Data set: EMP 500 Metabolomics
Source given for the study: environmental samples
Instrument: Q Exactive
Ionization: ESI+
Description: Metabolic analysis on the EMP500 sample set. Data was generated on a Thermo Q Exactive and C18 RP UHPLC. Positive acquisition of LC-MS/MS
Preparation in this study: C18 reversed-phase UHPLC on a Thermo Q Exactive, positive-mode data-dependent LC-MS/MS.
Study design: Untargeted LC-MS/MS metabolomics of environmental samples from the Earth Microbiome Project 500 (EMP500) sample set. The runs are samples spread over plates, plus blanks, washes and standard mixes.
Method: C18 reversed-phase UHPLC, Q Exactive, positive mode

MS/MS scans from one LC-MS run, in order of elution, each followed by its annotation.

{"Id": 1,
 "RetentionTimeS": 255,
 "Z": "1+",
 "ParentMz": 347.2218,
 "msms": [[145.101, 1000, "C11H13+"], [173.096, 571, "C12H13O+"], [205.122, 293], [105.070, 188, "C8H9+"], [119.085, 149, "C9H11+"], [95.085, 139, "C7H11+"], [131.086, 139, "C10H11+"], [69.070, 136, "C5H9+"], [81.070, 127, "C6H9+"], [143.086, 126, "C11H11+"], [107.085, 123, "C8H11+"], [117.070, 121, "C9H9+"], [297.184, 119], [163.075, 115], [93.070, 107, "C7H9+"], [109.101, 95, "C8H13+"], [133.065, 95, "C9H9O+"], [149.060, 93]]}
Call: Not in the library, but it fragments like 3-HYDROXY-4-(SUCCIN-2-YL)-CARYOLANE delta-LACTONE (CC12CCC3C(CC3(C)C)C3(C1)OC(=O)CC(C(=O)O)C3CC2) offset by +26.0157 = +C2H2. Likely C21H30O4, observed as [M+H]+. The formula is firmer than the structure.

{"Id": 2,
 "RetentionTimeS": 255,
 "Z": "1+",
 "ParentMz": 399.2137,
 "msms": [[399.214, 1000, "C22H32NaO5+ (precursor)"], [339.193, 818, "C20H28NaO3+ (loss of C2H4O2)"], [340.196, 93], [175.112, 76, "C12H15O+"], [147.117, 50, "C11H15+"], [157.101, 46, "C12H13+"], [145.101, 42, "C11H13+"], [131.086, 36, "C10H11+"], [105.070, 35, "C8H9+"]]}
Call: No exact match. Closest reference: 6-acetyloxy-7-ethenyl-1,4a,7-trimethyl-3,4,4b,5,6,8,10,10a-octahydro-2H-phenanthrene-1-carboxylic acid, C=CC1(C)CC2=CCC3C(C)(C(=O)O)CCCC3(C)C2CC1OC(C)=O ([M+Na]+ 383.2193), shifted by +15.9949 (+O). Formula C22H32O5, [M+Na]+. The scaffold is a hypothesis.

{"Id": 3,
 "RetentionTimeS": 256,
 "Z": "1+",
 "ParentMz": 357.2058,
 "msms": [[145.101, 1000, "C11H13+"], [173.096, 765, "C12H13O+"], [297.184, 176, "C20H25O2+ (loss of C2H4O2)"], [143.086, 173, "C11H11+"], [357.203, 146, "C22H29O4+ (precursor)"], [117.070, 120, "C9H9+"], [125.096, 111, "C8H13O+"], [105.070, 105, "C8H9+"], [155.085, 100, "C12H11+"], [123.080, 96, "C8H11O+"], [131.086, 91, "C10H11+"], [279.174, 90, "C20H23O+ (loss of C2H6O3)"], [95.086, 83, "C7H11+"], [81.070, 83, "C6H9+"], [109.101, 76, "C8H13+"], [107.085, 58, "C8H11+"], [339.194, 55, "C22H27O3+ (loss of H2O)"], [251.179, 55, "C19H23+"]]}
Call: Ion formula C22H29O4+; adduct and structure open.
